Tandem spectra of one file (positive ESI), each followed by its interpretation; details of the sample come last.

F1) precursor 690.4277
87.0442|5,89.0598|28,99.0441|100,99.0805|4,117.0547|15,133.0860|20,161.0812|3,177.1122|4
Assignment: Likely formula C31H60O15 ([M+NH4]+, ion C31H64NO15+). Likely class: Organooxygen compounds. Confidence 0.99. tR 428 s.
Peak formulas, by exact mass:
  87.0442 C4H7O2+
  89.0598 C4H9O2+
  99.0441 C5H7O2+
  117.0547 C5H9O3+
  177.1122 C8H17O4+
Ranked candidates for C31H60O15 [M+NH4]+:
  C#CCOCCOCCOCCOCCOCCOCCOCCOCCOCCOCCOCCOCCOCCOCCO: 19%
  C=CC(=O)OCCOCCOCCOCCOCCOCCOCCOCCOCCOCCOCCOCCOCCOCC: 6%
  none of these: 75%

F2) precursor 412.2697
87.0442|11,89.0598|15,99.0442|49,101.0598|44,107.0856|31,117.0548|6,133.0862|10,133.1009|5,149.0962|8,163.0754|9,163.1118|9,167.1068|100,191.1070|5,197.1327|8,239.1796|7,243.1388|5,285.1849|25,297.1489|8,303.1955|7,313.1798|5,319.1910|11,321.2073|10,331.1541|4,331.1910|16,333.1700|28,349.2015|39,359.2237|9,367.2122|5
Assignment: Likely formula C22H34O6 ([M+NH4]+, ion C22H38NO6+). Confidence 0.91. tR 442 s.
Peak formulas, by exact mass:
  87.0442 C4H7O2+
  99.0442 C5H7O2+
  101.0598 C5H9O2+
  107.0856 C8H11+
  117.0548 C5H9O3+
  149.0962 C10H13O+
  163.0754 C10H11O2+
  163.1118 C11H15O+
  167.1068 C10H15O2+
  191.1070 C12H15O2+
  197.1327 C15H17+
  285.1849 C19H25O2+
  303.1955 C19H27O3+
  313.1798 C20H25O3+ (loss of C2H13NO3)
  319.1910 C19H27O4+ (loss of C3H11NO2)
  321.2073 C19H29O4+ (loss of C3H9NO2)
  331.1910 C20H27O4+ (loss of C2H11NO2)
  349.2015 C20H29O5+ (loss of C2H9NO)
  367.2122 C20H31O6+ (loss of C2H7N)

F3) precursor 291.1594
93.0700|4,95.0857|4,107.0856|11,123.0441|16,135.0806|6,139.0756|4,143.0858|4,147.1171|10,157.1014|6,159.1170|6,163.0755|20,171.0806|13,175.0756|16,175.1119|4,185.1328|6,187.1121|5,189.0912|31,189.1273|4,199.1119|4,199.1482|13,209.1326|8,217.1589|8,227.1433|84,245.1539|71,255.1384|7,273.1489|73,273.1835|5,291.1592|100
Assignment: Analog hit: a known compound | CC1C(=O)OC2C3=C(CO)C(=O)C=CC3(C)CCC12 | [M+H]+ | delta +28.0313 | +C2H4. So [M+H]+ of C17H22O4. Treat the relationship as a lead only. tR 443 s.
Peak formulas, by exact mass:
  93.0700 C7H9+
  107.0856 C8H11+
  135.0806 C9H11O+
  143.0858 C11H11+
  147.1171 C11H15+
  157.1014 C12H13+
  159.1170 C12H15+
  171.0806 C12H11O+
  175.0756 C11H11O2+
  175.1119 C12H15O+
  185.1328 C14H17+
  187.1121 C13H15O+
  189.0912 C12H13O2+
  189.1273 C13H17O+
  199.1119 C14H15O+ (loss of C3H8O3)
  199.1482 C15H19+ (loss of C2H4O4)
  209.1326 C16H17+ (loss of CH6O4)
  217.1589 C15H21O+ (loss of C2H2O3)
  227.1433 C16H19O+ (loss of CH2O2 + H2O)
  245.1539 C16H21O2+ (loss of CH2O2)
  255.1384 C17H19O2+ (loss of 2 H2O)
  273.1489 C17H21O3+ (loss of H2O)
  291.1592 C17H23O4+ (precursor)

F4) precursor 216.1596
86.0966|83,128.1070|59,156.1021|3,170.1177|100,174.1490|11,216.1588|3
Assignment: Ethyl 3-(N-butylacetamido)propionate, CCCCN(CCC(=O)OCC)C(C)=O; C11H21NO3, [M+H]+. No standard was run. Likely class: Carboxylic acids and derivatives. Confidence 0.96. tR 426 s.
Peak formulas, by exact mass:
  86.0966 C5H12N+
  128.1070 C7H14NO+ (piece *CN(CCCC)C(C)=O)
  170.1177 C9H16NO2+ (loss of C2H6O)
  174.1490 C9H20NO2+ (loss of C2H2O)
  216.1588 C11H22NO3+ (precursor)
Ranked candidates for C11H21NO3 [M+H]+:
  Ethyl 3-(N-butylacetamido)propionate, CCCCN(CCC(=O)OCC)C(C)=O: 96%
  none of these: 4%

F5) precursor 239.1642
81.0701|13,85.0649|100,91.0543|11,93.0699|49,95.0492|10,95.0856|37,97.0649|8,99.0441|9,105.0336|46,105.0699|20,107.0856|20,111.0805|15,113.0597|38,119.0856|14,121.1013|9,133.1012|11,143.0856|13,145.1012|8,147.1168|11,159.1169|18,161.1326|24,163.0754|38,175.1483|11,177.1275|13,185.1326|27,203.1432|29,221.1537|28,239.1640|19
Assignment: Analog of 7-methylidene-10-oxo-4-propan-2-ylundec-5-enoic acid (C=C(C=CC(CCC(=O)O)C(C)C)CCC(C)=O); mass difference -14.0157, -CH2. So [M+H]+ of C14H22O3. The link is tentative. tR 435 s.
Peak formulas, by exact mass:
  81.0701 C6H9+
  85.0649 C5H9O+
  91.0543 C7H7+
  93.0699 C7H9+
  95.0492 C6H7O+
  95.0856 C7H11+
  97.0649 C6H9O+
  99.0441 C5H7O2+
  105.0699 C8H9+
  107.0856 C8H11+
  111.0805 C7H11O+
  113.0597 C6H9O2+
  119.0856 C9H11+
  121.1013 C9H13+
  143.0856 C11H11+ (loss of C3H12O3)
  145.1012 C11H13+ (loss of C3H10O3)
  147.1168 C11H15+ (loss of C3H8O3)
  159.1169 C12H15+ (loss of C2H8O3)
  161.1326 C12H17+ (loss of C2H6O3)
  175.1483 C13H19+ (loss of CH2O2 + H2O)
  177.1275 C12H17O+ (loss of C2H6O2)
  185.1326 C14H17+ (loss of 3 H2O)
  203.1432 C14H19O+ (loss of 2 H2O)
  221.1537 C14H21O2+ (loss of H2O)
  239.1640 C14H23O3+ (precursor)

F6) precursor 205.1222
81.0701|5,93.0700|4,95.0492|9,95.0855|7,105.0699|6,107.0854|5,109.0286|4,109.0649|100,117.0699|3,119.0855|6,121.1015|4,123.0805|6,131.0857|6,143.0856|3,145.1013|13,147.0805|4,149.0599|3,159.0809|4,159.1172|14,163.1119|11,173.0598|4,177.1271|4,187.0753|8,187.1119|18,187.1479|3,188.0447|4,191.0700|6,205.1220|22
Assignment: Composition C13H17O2+; not identified further. Confidence 1.00. tR 435 s.
Peak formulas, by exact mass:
  81.0701 C6H9+
  95.0492 C6H7O+
  95.0855 C7H11+
  105.0699 C8H9+
  107.0854 C8H11+ (loss of C5H6O2)
  109.0286 C6H5O2+ (loss of C7H12)
  109.0649 C7H9O+ (loss of C6H8O)
  119.0855 C9H11+ (loss of C4H6O2)
  123.0805 C8H11O+ (loss of C5H6O)
  131.0857 C10H11+ (loss of C3H6O2)
  145.1013 C11H13+ (loss of C2H4O2)
  147.0805 C10H11O+ (loss of C3H6O)
  159.0809 C11H11O+ (loss of C2H6O)
  159.1172 C12H15+ (loss of CH2O2)
  163.1119 C11H15O+ (loss of C2H2O)
  187.1119 C13H15O+ (loss of H2O)
  205.1220 C13H17O2+ (precursor)

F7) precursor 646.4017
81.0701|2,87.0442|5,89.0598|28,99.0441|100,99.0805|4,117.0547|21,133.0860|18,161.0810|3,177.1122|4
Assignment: Likely formula C29H56O14 ([M+NH4]+, ion C29H60NO14+). Likely class: Carboxylic acids and derivatives. Confidence 0.99. tR 422 s.
Peak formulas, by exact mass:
  87.0442 C4H7O2+
  89.0598 C4H9O2+
  99.0441 C5H7O2+
  117.0547 C5H9O3+
  177.1122 C8H17O4+
Ranked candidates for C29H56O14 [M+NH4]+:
  C#CCOCCOCCOCCOCCOCCOCCOCCOCCOCCOCCOCCOCCOCCO: 21%
  none of these: 79%

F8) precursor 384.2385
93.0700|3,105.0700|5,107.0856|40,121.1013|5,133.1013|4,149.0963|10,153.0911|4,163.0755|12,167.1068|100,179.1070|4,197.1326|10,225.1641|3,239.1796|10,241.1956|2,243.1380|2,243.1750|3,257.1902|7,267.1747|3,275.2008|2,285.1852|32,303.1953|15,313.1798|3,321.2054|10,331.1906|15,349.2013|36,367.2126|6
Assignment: Likely formula C20H30O6 ([M+NH4]+, ion C20H34NO6+). Likely class: Prenol lipids. Confidence 0.95. tR 441 s.
Peak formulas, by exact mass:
  105.0700 C8H9+
  107.0856 C8H11+
  121.1013 C9H13+
  149.0963 C10H13O+
  163.0755 C10H11O2+
  167.1068 C10H15O2+
  197.1326 C15H17+
  239.1796 C18H23+
  257.1902 C18H25O+
  285.1852 C19H25O2+ (loss of CH9NO4)
  303.1953 C19H27O3+ (loss of CH7NO3)
  321.2054 C19H29O4+ (loss of CH5NO2)
  331.1906 C20H27O4+ (loss of 2 H2O + NH3)
  349.2013 C20H29O5+ (loss of H2O + NH3)
  367.2126 C20H31O6+ (loss of NH3)

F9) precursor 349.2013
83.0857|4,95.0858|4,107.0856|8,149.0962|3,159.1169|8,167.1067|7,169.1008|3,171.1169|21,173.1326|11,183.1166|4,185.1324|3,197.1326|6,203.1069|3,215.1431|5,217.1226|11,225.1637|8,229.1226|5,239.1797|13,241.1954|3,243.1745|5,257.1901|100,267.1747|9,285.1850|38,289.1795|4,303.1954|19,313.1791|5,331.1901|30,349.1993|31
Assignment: Composition C20H29O5+; not identified further. Confidence 1.00. tR 440 s.
Peak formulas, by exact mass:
  83.0857 C6H11+
  107.0856 C8H11+
  159.1169 C12H15+
  167.1067 C10H15O2+
  171.1169 C13H15+
  173.1326 C13H17+
  183.1166 C14H15+
  197.1326 C15H17+
  215.1431 C15H19O+
  217.1226 C14H17O2+
  225.1637 C17H21+
  229.1226 C15H17O2+
  239.1797 C18H23+
  243.1745 C17H23O+
  257.1901 C18H25O+ (loss of C2H4O4)
  267.1747 C19H23O+ (loss of CH6O4)
  285.1850 C19H25O2+ (loss of CH2O2 + H2O)
  303.1954 C19H27O3+ (loss of CH2O2)
  313.1791 C20H25O3+ (loss of 2 H2O)
  331.1901 C20H27O4+ (loss of H2O)
  349.1993 C20H29O5+ (precursor)

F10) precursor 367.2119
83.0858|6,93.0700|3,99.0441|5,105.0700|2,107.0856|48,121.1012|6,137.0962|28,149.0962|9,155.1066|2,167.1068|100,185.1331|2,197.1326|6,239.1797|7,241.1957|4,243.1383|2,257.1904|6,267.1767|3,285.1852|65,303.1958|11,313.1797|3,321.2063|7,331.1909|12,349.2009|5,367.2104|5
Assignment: Composition C20H31O6+; not identified further. Confidence 1.00. tR 431 s.
Peak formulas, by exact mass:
  83.0858 C6H11+
  99.0441 C5H7O2+
  107.0856 C8H11+
  121.1012 C9H13+
  137.0962 C9H13O+
  149.0962 C10H13O+
  167.1068 C10H15O2+
  197.1326 C15H17+
  239.1797 C18H23+
  257.1904 C18H25O+
  285.1852 C19H25O2+ (loss of CH6O4)
  303.1958 C19H27O3+ (loss of CH2O2 + H2O)
  321.2063 C19H29O4+ (loss of CH2O2)
  331.1909 C20H27O4+ (loss of 2 H2O)
  349.2009 C20H29O5+ (loss of H2O)
  367.2104 C20H31O6+ (precursor)

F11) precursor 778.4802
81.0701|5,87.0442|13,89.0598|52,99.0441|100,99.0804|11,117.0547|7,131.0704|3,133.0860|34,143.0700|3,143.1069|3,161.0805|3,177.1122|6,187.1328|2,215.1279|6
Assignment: Likely formula C35H68O17 ([M+NH4]+, ion C35H72NO17+). Confidence 0.99. tR 424 s.
Peak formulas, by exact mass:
  81.0701 C6H9+
  87.0442 C4H7O2+
  89.0598 C4H9O2+
  99.0441 C5H7O2+
  99.0804 C6H11O+
  117.0547 C5H9O3+
  177.1122 C8H17O4+
  215.1279 C11H19O4+
Ranked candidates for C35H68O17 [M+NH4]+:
  C#CCOCCOCCOCCOCCOCCOCCOCCOCCOCCOCCOCCOCCOCCOCCOCCOCCO: 16%
  none of these: 84%

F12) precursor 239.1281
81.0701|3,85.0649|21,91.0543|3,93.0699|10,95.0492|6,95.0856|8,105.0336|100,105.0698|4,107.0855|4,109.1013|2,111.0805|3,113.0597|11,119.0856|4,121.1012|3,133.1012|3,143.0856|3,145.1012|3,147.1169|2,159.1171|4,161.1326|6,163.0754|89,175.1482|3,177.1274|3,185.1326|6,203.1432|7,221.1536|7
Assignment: Likely formula C13H18O4 ([M+H]+, ion C13H19O4+). Likely class: Benzene and substituted derivatives. Confidence 0.96. tR 447 s.
Peak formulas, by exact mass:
  85.0649 C5H9O+
  93.0699 C7H9+
  95.0492 C6H7O+
  95.0856 C7H11+
  105.0336 C7H5O+
  107.0855 C8H11+
  113.0597 C6H9O2+
  159.1171 C12H15+ (loss of CH4O4)
  161.1326 C12H17+ (loss of CH2O4)
  163.0754 C10H11O2+ (loss of C3H8O2)

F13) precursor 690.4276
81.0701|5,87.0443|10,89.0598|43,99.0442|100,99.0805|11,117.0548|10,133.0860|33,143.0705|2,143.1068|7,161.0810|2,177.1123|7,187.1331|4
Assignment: Likely formula C31H60O15 ([M+NH4]+, ion C31H64NO15+). Likely class: Organooxygen compounds. Confidence 0.99. tR 421 s.
Peak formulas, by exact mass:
  81.0701 C6H9+
  87.0443 C4H7O2+
  89.0598 C4H9O2+
  99.0442 C5H7O2+
  99.0805 C6H11O+
  117.0548 C5H9O3+
  143.1068 C8H15O2+
  177.1123 C8H17O4+
  187.1331 C10H19O3+
Ranked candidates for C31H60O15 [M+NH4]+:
  C#CCOCCOCCOCCOCCOCCOCCOCCOCCOCCOCCOCCOCCOCCOCCO: 19%
  C=CC(=O)OCCOCCOCCOCCOCCOCCOCCOCCOCCOCCOCCOCCOCCOCC: 6%
  none of these: 75%

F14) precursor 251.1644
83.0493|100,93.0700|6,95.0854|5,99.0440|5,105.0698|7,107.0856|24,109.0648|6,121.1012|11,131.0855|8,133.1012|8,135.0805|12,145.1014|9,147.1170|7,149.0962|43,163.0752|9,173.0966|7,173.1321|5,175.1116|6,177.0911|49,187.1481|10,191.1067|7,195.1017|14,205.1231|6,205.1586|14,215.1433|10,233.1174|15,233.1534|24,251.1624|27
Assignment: Composition C15H23O3+; not identified further. Confidence 1.00. tR 425 s.
Peak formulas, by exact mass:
  83.0493 C5H7O+
  93.0700 C7H9+
  95.0854 C7H11+
  99.0440 C5H7O2+
  105.0698 C8H9+
  107.0856 C8H11+
  109.0648 C7H9O+
  121.1012 C9H13+
  131.0855 C10H11+
  135.0805 C9H11O+
  145.1014 C11H13+
  147.1170 C11H15+
  149.0962 C10H13O+
  163.0752 C10H11O2+ (loss of C5H12O)
  173.0966 C12H13O+ (loss of C3H10O2)
  173.1321 C13H17+ (loss of C2H6O3)
  175.1116 C12H15O+ (loss of C3H8O2)
  177.0911 C11H13O2+ (loss of C4H10O)
  187.1481 C14H19+ (loss of CH2O2 + H2O)
  191.1067 C12H15O2+ (loss of C3H8O)
  195.1017 C11H15O3+ (loss of C4H8)
  205.1231 C13H17O2+ (loss of C2H6O)
  205.1586 C14H21O+ (loss of CH2O2)
  215.1433 C15H19O+ (loss of 2 H2O)
  233.1534 C15H21O2+ (loss of H2O)
  251.1624 C15H23O3+ (precursor)

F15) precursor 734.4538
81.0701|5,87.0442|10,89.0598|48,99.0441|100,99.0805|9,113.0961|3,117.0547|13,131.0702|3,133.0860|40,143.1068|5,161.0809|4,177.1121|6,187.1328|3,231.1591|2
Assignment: Likely formula C33H64O16 ([M+NH4]+, ion C33H68NO16+). Confidence 0.97. tR 426 s.
Peak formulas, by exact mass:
  81.0701 C6H9+
  87.0442 C4H7O2+
  89.0598 C4H9O2+
  99.0441 C5H7O2+
  99.0805 C6H11O+
  117.0547 C5H9O3+
  143.1068 C8H15O2+
  177.1121 C8H17O4+

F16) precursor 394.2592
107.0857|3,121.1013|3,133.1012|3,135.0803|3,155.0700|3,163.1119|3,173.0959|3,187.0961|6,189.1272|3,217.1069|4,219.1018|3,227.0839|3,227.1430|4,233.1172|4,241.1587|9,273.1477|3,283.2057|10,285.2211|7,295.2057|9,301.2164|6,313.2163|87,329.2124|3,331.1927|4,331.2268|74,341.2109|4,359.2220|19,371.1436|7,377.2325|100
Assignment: Likely formula C22H32O5 ([M+NH4]+, ion C22H36NO5+). Confidence 0.99. tR 423 s.
Peak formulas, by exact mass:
  187.0961 C9H15O4+
  217.1069 C10H17O5+
  233.1172 C14H17O3+
  283.2057 C20H27O+
  285.2211 C20H29O+
  295.2057 C21H27O+ (loss of CH9NO4)
  301.2164 C20H29O2+ (loss of C2H7NO3)
  313.2163 C21H29O2+ (loss of CH7NO3)
  331.2268 C21H31O3+ (loss of CH5NO2)
  341.2109 C22H29O3+ (loss of 2 H2O + NH3)
  359.2220 C22H31O4+ (loss of H2O + NH3)
  377.2325 C22H33O5+ (loss of NH3)
Ranked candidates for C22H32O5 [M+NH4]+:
  C=CC1(C)CC(O)C2(C)C(C)CCC3(CC(=CO)C(=O)C32)C(C)C1OC=O: 15%
  CC1CC2(C)C(=CC1=O)CCC1C2C(O)CC2(C)C1CCC2(O)C(=O)CO: 6%
  CC1CC2C3CCC4CC(=O)CCC4(C)C3C(=O)CC2(C)C1(O)C(=O)CO: 4%
  CC1CC2C3C4CC4C4(O)CC(=O)CCC4(C)C3CCC2(C)C1(O)C(=O)O: 3%
  none of these: 72%

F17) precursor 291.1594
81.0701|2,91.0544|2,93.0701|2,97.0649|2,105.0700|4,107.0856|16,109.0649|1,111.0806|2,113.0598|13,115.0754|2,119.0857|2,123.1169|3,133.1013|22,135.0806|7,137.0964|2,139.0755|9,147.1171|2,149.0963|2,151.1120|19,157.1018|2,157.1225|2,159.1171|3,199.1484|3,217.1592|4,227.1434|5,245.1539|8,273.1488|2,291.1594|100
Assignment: Composition C17H23O4+; not identified further. Confidence 0.99. tR 450 s.
Peak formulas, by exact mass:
  81.0701 C6H9+
  91.0544 C7H7+
  93.0701 C7H9+
  97.0649 C6H9O+
  105.0700 C8H9+
  107.0856 C8H11+
  109.0649 C7H9O+
  111.0806 C7H11O+
  113.0598 C6H9O2+
  115.0754 C6H11O2+
  119.0857 C9H11+
  123.1169 C9H15+
  135.0806 C9H11O+
  137.0964 C9H13O+
  139.0755 C8H11O2+
  147.1171 C11H15+
  149.0963 C10H13O+
  151.1120 C10H15O+
  157.1018 C12H13+
  157.1225 C9H17O2+
  159.1171 C12H15+
  199.1484 C15H19+ (loss of C2H4O4)
  217.1592 C15H21O+ (loss of C2H2O3)
  227.1434 C16H19O+ (loss of CH2O2 + H2O)
  245.1539 C16H21O2+ (loss of CH2O2)
  273.1488 C17H21O3+ (loss of H2O)
  291.1594 C17H23O4+ (precursor)

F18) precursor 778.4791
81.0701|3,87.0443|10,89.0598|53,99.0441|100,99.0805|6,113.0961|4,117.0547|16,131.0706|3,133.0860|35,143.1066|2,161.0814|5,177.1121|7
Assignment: Likely formula C35H68O17 ([M+NH4]+, ion C35H72NO17+). Confidence 0.99. tR 434 s.
Peak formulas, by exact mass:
  87.0443 C4H7O2+
  89.0598 C4H9O2+
  99.0441 C5H7O2+
  99.0805 C6H11O+
  117.0547 C5H9O3+
  161.0814 C7H13O4+
  177.1121 C8H17O4+
Ranked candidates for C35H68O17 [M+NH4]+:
  C#CCOCCOCCOCCOCCOCCOCCOCCOCCOCCOCCOCCOCCOCCOCCOCCOCCO: 16%
  none of these: 84%

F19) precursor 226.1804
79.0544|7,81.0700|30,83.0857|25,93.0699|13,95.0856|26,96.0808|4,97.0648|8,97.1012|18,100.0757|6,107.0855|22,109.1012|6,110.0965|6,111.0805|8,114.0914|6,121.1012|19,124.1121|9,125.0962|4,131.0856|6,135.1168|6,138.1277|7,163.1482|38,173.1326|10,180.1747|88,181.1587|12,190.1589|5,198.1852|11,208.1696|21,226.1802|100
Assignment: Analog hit: Brassylic acid | O=C(O)CCCCCCCCCCCC(=O)O | [M+H-H2O]+ | delta -0.9840 | +HN -O. Ion formula C13H24NO2+. Most simply O replaced by NH (such as acid to amide), position undetermined. The formula is firmer than the structure. tR 445 s.
Peak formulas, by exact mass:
  79.0544 C6H7+
  81.0700 C6H9+
  83.0857 C6H11+
  93.0699 C7H9+
  95.0856 C7H11+
  96.0808 C6H10N+
  97.0648 C6H9O+
  97.1012 C7H13+
  100.0757 C5H10NO+
  107.0855 C8H11+
  109.1012 C8H13+
  110.0965 C7H12N+
  111.0805 C7H11O+
  114.0914 C6H12NO+
  121.1012 C9H13+
  124.1121 C8H14N+
  125.0962 C8H13O+
  131.0856 C10H11+ (loss of C3H13NO2)
  135.1168 C10H15+ (loss of C3H9NO2)
  138.1277 C9H16N+ (loss of C4H8O2)
  163.1482 C12H19+ (loss of CH5NO2)
  173.1326 C13H17+ (loss of 2 H2O + NH3)
  180.1747 C12H22N+ (loss of CH2O2)
  181.1587 C12H21O+ (loss of CH3NO)
  190.1589 C13H20N+ (loss of 2 H2O)
  208.1696 C13H22NO+ (loss of H2O)
  226.1802 C13H24NO2+ (precursor)

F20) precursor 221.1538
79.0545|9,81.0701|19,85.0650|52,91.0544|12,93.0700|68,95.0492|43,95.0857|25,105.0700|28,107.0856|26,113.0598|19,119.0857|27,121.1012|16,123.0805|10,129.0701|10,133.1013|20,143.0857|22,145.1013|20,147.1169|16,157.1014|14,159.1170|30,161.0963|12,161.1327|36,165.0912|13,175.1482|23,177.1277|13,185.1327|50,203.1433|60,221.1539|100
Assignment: Composition C14H21O2+; not identified further. Confidence 0.99. tR 443 s.
Peak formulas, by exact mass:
  79.0545 C6H7+
  81.0701 C6H9+
  85.0650 C5H9O+
  91.0544 C7H7+
  93.0700 C7H9+
  95.0492 C6H7O+
  95.0857 C7H11+
  105.0700 C8H9+
  107.0856 C8H11+
  113.0598 C6H9O2+
  119.0857 C9H11+
  121.1012 C9H13+
  123.0805 C8H11O+ (loss of C6H10O)
  143.0857 C11H11+ (loss of C3H10O2)
  145.1013 C11H13+ (loss of C3H8O2)
  147.1169 C11H15+ (loss of C3H6O2)
  157.1014 C12H13+ (loss of C2H8O2)
  159.1170 C12H15+ (loss of C2H6O2)
  161.0963 C11H13O+ (loss of C3H8O)
  161.1327 C12H17+ (loss of C2H4O2)
  165.0912 C10H13O2+ (loss of C4H8)
  175.1482 C13H19+ (loss of CH2O2)
  177.1277 C12H17O+ (loss of C2H4O)
  185.1327 C14H17+ (loss of 2 H2O)
  203.1433 C14H19O+ (loss of H2O)
  221.1539 C14H21O2+ (precursor)

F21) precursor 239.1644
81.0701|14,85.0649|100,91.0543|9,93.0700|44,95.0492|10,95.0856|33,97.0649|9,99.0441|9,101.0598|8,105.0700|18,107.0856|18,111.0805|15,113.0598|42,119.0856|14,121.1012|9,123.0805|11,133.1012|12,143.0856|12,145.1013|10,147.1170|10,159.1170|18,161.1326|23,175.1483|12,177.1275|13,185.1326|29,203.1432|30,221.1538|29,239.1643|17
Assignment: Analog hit: 7-methylidene-10-oxo-4-propan-2-ylundec-5-enoic acid | C=C(C=CC(CCC(=O)O)C(C)C)CCC(C)=O | [M+H]+ | delta -14.0157 | -CH2. That gives C14H22O3 ([M+H]+). Reads as one CH2 fewer (demethylated form or lower homolog). The formula is firmer than the structure. tR 441 s.
Peak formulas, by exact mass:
  81.0701 C6H9+
  85.0649 C5H9O+
  91.0543 C7H7+
  93.0700 C7H9+
  95.0492 C6H7O+
  95.0856 C7H11+
  97.0649 C6H9O+
  99.0441 C5H7O2+
  101.0598 C5H9O2+
  105.0700 C8H9+
  107.0856 C8H11+
  111.0805 C7H11O+
  113.0598 C6H9O2+
  119.0856 C9H11+
  121.1012 C9H13+
  123.0805 C8H11O+
  143.0856 C11H11+ (loss of C3H12O3)
  145.1013 C11H13+ (loss of C3H10O3)
  147.1170 C11H15+ (loss of C3H8O3)
  159.1170 C12H15+ (loss of C2H8O3)
  161.1326 C12H17+ (loss of C2H6O3)
  175.1483 C13H19+ (loss of CH2O2 + H2O)
  177.1275 C12H17O+ (loss of C2H6O2)
  185.1326 C14H17+ (loss of 3 H2O)
  203.1432 C14H19O+ (loss of 2 H2O)
  221.1538 C14H21O2+ (loss of H2O)
  239.1643 C14H23O3+ (precursor)

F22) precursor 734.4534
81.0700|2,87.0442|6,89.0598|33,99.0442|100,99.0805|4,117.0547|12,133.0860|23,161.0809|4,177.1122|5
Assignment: Likely formula C33H64O16 ([M+NH4]+, ion C33H68NO16+). Confidence 0.96. tR 434 s.
Peak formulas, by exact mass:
  87.0442 C4H7O2+
  89.0598 C4H9O2+
  99.0442 C5H7O2+
  117.0547 C5H9O3+
  177.1122 C8H17O4+

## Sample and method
Source given for the study: environmental samples
Instrument: Q Exactive
Study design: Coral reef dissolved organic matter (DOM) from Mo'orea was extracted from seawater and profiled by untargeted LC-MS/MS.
Setting: coral reef, Mo'orea
Method: Q Exactive LC-MS/MS, PPL extract
Material: seawater DOM (PPL extract)
Dataset: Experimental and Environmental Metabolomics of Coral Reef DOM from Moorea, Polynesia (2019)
